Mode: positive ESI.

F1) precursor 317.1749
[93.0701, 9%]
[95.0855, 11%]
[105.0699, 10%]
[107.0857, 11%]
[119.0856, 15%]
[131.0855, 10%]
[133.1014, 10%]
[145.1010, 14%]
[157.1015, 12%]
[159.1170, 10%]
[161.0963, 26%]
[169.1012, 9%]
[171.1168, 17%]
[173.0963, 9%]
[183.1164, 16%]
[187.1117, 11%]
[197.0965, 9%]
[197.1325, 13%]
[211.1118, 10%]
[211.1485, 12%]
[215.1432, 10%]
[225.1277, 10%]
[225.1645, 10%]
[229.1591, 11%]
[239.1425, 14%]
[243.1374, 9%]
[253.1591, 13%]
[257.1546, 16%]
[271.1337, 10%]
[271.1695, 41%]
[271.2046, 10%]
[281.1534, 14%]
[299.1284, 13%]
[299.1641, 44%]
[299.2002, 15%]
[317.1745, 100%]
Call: Fragments: 299.1641 C19H23O3+, 271.1695 C18H23O2+. Ion formula C19H25O4+; adduct and structure open. Confidence 1.00. RT = 499 s

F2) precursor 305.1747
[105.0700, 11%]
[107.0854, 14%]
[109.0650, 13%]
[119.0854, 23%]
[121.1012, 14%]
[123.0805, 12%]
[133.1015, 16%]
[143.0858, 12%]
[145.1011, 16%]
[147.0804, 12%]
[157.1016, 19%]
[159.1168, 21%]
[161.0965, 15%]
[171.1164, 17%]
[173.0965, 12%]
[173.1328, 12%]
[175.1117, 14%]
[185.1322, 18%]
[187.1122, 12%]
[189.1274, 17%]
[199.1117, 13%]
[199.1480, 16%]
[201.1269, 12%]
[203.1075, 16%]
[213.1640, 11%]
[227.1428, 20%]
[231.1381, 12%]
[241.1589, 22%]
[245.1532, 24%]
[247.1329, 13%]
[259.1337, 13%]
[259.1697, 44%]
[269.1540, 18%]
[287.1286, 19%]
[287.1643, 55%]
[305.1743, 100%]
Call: Peaks explained: 287.1643 C18H23O3+, 259.1697 C17H23O2+, 245.1532 C16H21O2+, 241.1589 C17H21O+, 159.1168 C12H15+, 119.0854 C9H11+. Ion formula C18H25O4+; adduct and structure open. Confidence 1.00. RT = 501 s

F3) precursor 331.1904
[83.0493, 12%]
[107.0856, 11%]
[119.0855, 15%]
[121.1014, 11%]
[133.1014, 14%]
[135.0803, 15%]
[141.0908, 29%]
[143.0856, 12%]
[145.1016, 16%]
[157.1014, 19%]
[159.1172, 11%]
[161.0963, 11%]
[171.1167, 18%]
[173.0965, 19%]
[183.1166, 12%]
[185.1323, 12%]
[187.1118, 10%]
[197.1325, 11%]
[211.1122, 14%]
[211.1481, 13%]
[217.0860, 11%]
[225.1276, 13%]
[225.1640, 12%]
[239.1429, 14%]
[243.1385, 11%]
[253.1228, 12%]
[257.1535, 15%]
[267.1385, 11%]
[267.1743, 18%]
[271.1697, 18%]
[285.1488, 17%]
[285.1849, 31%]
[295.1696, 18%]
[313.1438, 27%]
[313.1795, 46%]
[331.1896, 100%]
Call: Assigned ions: 313.1795 C20H25O3+, 285.1849 C19H25O2+, 141.0908 C8H13O2+. Ion formula C20H27O4+; adduct and structure open. Confidence 1.00. RT = 501 s

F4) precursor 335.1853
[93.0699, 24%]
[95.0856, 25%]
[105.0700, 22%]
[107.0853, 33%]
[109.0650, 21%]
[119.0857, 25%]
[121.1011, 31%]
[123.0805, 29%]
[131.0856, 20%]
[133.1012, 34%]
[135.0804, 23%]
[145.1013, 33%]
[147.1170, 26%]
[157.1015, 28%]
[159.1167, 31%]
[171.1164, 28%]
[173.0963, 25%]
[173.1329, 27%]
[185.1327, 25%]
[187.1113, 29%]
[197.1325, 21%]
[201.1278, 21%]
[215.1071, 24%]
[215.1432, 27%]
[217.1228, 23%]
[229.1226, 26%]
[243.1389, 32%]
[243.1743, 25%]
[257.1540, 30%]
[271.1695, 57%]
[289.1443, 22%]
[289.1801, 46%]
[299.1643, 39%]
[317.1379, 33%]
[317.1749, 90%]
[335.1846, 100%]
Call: Fragments: 317.1749 C19H25O4+, 271.1695 C18H23O2+. Ion formula C19H27O5+; adduct and structure open. Confidence 1.00. RT = 501 s

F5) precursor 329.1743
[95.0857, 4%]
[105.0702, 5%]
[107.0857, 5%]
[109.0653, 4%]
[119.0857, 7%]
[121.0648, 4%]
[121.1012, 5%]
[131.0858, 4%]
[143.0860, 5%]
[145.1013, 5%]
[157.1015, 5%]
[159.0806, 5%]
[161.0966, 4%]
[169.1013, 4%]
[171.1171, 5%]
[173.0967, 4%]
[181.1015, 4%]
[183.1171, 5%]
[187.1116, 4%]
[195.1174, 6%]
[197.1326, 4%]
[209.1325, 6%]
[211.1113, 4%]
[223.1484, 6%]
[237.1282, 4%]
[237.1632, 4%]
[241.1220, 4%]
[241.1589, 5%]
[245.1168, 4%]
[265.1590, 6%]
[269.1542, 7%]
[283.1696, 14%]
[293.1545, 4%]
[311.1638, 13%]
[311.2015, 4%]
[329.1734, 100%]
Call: Fragments: 311.1638 C20H23O3+, 283.1696 C19H23O2+, 269.1542 C18H21O2+, 265.1590 C19H21O+, 223.1484 C17H19+, 119.0857 C9H11+. Ion formula C20H25O4+; adduct and structure open. Confidence 1.00. RT = 502 s

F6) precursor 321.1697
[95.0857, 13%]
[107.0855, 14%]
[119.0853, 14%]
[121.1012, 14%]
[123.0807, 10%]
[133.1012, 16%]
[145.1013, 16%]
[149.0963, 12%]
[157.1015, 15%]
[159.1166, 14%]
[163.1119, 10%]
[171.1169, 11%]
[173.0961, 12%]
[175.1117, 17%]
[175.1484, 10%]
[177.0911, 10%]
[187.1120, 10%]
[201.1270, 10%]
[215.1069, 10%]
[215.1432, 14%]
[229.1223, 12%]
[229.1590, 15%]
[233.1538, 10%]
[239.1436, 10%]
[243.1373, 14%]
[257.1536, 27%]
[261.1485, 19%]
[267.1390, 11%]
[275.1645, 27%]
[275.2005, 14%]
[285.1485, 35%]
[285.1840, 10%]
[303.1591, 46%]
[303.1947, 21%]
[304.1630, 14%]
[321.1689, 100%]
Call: Fragments: 303.1591 C18H23O4+, 285.1485 C18H21O3+, 275.1645 C17H23O3+, 257.1536 C17H21O2+. Likely formula C18H24O5 ([M+H]+, ion C18H25O5+). Confidence 0.89. RT = 503 s

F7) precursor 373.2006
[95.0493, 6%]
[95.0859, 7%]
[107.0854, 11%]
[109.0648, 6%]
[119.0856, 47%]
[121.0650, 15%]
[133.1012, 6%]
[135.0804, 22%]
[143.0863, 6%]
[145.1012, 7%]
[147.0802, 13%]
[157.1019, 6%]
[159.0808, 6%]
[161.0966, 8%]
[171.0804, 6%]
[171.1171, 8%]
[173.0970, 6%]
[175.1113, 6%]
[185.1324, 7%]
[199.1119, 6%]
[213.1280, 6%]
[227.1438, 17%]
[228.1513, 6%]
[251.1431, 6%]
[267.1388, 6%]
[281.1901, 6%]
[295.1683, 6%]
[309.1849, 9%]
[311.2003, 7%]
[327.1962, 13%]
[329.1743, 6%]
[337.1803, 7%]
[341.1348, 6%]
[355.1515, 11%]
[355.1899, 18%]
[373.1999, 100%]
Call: Assigned ions: 355.1899 C22H27O4+, 135.0804 C9H11O+, 119.0856 C9H11+. Ion formula C22H29O5+; adduct and structure open. Confidence 1.00. RT = 504 s

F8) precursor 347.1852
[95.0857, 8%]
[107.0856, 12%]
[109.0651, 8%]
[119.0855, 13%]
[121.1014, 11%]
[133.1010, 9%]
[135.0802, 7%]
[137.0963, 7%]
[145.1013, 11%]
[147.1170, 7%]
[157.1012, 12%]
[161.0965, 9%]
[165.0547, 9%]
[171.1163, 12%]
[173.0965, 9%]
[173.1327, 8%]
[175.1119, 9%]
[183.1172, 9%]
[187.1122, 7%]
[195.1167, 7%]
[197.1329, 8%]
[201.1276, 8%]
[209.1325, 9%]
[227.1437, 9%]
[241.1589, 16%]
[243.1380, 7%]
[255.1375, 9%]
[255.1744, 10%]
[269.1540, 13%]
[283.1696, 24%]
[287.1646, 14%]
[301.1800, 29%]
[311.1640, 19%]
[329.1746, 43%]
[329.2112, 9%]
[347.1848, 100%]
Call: Main product ions: 329.1746 C20H25O4+, 301.1800 C19H25O3+, 283.1696 C19H23O2+. Ion formula C20H27O5+; adduct and structure open. Confidence 1.00. RT = 504 s

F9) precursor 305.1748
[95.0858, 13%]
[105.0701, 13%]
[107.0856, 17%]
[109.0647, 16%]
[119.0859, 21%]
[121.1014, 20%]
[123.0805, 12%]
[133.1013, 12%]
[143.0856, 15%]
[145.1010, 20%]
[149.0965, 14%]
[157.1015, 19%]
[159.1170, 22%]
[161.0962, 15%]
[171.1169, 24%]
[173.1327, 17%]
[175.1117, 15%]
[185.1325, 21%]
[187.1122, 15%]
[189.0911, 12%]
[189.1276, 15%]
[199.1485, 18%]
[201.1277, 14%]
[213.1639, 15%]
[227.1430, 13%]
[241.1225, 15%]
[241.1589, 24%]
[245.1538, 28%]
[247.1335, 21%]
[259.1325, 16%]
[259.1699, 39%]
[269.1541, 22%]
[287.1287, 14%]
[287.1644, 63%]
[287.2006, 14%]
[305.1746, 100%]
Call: Fragment formulas: 287.1644 C18H23O3+, 259.1699 C17H23O2+, 245.1538 C16H21O2+, 241.1589 C17H21O+, 171.1169 C13H15+, 159.1170 C12H15+. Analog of parthenolide (C=C1C(=O)OC2C1CCC(C)=CCCC1(C)OC21); mass difference +56.0262, +C3H4O. So [M+H]+ of C18H24O4. The link is tentative. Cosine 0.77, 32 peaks. RT = 507 s

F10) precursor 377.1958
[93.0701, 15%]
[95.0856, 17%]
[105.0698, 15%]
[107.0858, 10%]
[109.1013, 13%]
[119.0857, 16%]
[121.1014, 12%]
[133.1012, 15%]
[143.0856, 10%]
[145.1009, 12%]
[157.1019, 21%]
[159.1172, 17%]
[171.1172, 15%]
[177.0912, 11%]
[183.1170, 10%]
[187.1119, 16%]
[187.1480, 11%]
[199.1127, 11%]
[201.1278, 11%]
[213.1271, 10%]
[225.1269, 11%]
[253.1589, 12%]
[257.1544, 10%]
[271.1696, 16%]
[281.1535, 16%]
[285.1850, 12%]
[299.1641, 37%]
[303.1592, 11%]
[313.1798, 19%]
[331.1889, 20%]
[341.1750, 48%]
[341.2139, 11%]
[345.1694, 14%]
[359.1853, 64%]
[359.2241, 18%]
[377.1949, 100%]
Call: Fragment formulas: 359.1853 C21H27O5+, 341.1750 C21H25O4+, 299.1641 C19H23O3+. Likely formula C21H28O6 ([M+H]+, ion C21H29O6+). Confidence 0.89. RT = 507 s

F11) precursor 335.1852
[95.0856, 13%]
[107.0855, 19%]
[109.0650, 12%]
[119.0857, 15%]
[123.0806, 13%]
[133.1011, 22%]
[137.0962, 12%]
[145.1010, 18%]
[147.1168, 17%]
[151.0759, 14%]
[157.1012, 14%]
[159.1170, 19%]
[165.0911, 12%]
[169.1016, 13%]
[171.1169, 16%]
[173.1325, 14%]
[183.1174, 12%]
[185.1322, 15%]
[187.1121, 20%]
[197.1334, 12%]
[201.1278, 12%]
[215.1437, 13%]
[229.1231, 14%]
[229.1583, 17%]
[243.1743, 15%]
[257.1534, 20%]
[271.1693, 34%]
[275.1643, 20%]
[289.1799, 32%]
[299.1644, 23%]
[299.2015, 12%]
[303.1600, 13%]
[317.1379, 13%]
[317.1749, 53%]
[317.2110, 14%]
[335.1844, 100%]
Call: Main product ions: 317.1749 C19H25O4+, 289.1799 C18H25O3+, 271.1693 C18H23O2+. Ion formula C19H27O5+; adduct and structure open. Confidence 1.00. RT = 509 s

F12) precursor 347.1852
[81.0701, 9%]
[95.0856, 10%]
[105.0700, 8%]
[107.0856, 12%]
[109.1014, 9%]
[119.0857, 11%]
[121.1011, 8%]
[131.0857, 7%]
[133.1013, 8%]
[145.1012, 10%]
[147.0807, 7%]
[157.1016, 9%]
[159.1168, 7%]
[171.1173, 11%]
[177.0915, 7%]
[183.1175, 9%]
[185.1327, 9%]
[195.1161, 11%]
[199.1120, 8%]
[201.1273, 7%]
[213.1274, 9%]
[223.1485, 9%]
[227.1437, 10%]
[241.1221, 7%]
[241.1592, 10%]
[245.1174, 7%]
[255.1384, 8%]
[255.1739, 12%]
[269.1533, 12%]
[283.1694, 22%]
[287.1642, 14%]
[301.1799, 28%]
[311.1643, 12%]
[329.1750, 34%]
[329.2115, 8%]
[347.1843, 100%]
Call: Ion formula C20H27O5+; adduct and structure open. Confidence 1.00. RT = 510 s

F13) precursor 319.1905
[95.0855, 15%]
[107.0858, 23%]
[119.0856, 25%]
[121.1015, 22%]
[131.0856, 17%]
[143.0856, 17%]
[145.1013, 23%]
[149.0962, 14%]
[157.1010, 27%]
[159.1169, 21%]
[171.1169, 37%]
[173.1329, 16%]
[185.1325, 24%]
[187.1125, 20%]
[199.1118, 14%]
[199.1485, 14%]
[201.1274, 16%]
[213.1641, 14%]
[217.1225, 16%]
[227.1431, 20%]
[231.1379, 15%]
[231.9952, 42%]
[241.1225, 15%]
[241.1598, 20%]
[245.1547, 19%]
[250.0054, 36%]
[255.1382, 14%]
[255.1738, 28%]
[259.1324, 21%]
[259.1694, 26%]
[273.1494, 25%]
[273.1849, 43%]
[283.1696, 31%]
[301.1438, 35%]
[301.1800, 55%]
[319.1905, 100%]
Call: Main product ions: 301.1800 C19H25O3+, 273.1849 C18H25O2+. Ion formula C19H27O4+; adduct and structure open. Confidence 1.00. RT = 511 s

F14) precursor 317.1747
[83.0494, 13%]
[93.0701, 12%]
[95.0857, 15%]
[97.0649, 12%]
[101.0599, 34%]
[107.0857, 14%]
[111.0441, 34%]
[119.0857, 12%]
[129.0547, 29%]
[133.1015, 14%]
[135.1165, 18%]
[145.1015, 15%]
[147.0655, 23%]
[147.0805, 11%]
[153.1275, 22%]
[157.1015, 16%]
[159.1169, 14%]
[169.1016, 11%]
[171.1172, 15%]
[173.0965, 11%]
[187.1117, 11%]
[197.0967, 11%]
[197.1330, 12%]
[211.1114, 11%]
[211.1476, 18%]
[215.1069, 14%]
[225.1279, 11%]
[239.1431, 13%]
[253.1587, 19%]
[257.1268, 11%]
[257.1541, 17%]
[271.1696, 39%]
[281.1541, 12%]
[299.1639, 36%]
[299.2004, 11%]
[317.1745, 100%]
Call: Peaks explained: 299.1639 C19H23O3+, 271.1696 C18H23O2+. Ion formula C19H25O4+; adduct and structure open. Confidence 0.99. RT = 511 s

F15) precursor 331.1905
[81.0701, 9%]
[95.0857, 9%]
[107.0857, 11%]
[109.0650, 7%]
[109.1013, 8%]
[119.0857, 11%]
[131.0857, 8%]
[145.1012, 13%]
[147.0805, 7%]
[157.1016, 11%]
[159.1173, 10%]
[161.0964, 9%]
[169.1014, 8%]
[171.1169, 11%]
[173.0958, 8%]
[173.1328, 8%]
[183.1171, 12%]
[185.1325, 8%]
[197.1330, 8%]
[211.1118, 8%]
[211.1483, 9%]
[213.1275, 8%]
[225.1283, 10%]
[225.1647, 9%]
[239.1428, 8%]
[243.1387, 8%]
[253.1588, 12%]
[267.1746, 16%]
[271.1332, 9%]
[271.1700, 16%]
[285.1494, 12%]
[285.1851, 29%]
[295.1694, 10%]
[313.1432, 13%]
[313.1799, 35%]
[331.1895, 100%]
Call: Fragments: 313.1799 C20H25O3+, 285.1851 C19H25O2+. Ion formula C20H27O4+; adduct and structure open. Confidence 1.00. RT = 512 s

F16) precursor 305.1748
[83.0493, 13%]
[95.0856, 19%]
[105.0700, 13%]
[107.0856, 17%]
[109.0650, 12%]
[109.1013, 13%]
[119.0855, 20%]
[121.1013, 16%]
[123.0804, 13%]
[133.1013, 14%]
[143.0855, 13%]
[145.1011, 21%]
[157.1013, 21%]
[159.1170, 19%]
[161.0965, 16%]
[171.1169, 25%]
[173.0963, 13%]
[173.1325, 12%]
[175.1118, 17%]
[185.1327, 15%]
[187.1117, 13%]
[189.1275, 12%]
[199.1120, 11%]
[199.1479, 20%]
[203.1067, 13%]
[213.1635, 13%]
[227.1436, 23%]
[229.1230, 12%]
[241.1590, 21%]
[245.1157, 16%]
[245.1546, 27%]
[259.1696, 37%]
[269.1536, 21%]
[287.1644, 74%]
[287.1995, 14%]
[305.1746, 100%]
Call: Assigned ions: 287.1644 C18H23O3+, 259.1696 C17H23O2+, 245.1546 C16H21O2+, 171.1169 C13H15+. Ion formula C18H25O4+; adduct and structure open. Confidence 1.00. RT = 513 s

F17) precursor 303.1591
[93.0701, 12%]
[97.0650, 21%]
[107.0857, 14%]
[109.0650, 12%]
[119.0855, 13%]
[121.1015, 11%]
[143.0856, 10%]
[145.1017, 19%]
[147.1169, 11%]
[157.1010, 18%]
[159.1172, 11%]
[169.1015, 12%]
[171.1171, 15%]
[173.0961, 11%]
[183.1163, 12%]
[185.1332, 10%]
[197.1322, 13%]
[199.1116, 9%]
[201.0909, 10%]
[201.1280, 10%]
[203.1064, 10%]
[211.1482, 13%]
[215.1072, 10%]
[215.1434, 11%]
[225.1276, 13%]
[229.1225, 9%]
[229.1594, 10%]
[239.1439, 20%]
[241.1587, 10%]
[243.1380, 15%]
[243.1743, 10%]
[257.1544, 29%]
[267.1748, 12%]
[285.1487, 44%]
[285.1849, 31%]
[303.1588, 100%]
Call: Fragment formulas: 285.1487 C18H21O3+, 257.1544 C17H21O2+. Ion formula C18H23O4+; adduct and structure open. Confidence 0.99. RT = 513 s

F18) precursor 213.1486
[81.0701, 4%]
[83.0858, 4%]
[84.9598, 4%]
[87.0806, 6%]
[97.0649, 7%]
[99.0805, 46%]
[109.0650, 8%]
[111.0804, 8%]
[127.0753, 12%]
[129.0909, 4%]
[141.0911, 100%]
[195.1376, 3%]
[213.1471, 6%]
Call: Main product ions: 141.0911 C8H13O2+, 99.0805 C6H11O+. Ion formula C12H21O3+; adduct and structure open. Confidence 1.00. RT = 517 s

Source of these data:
Source given for the study: environmental samples
MS platform: Q Exactive
Preparation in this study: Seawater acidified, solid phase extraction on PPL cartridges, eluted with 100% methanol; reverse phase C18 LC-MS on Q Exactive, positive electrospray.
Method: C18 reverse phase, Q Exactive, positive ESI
Extract: solid phase extraction (PPL), methanol
Material: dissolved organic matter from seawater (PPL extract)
Data set: Lab ETNP 2017 and 2018
Tags: DOM, marine metabolomes
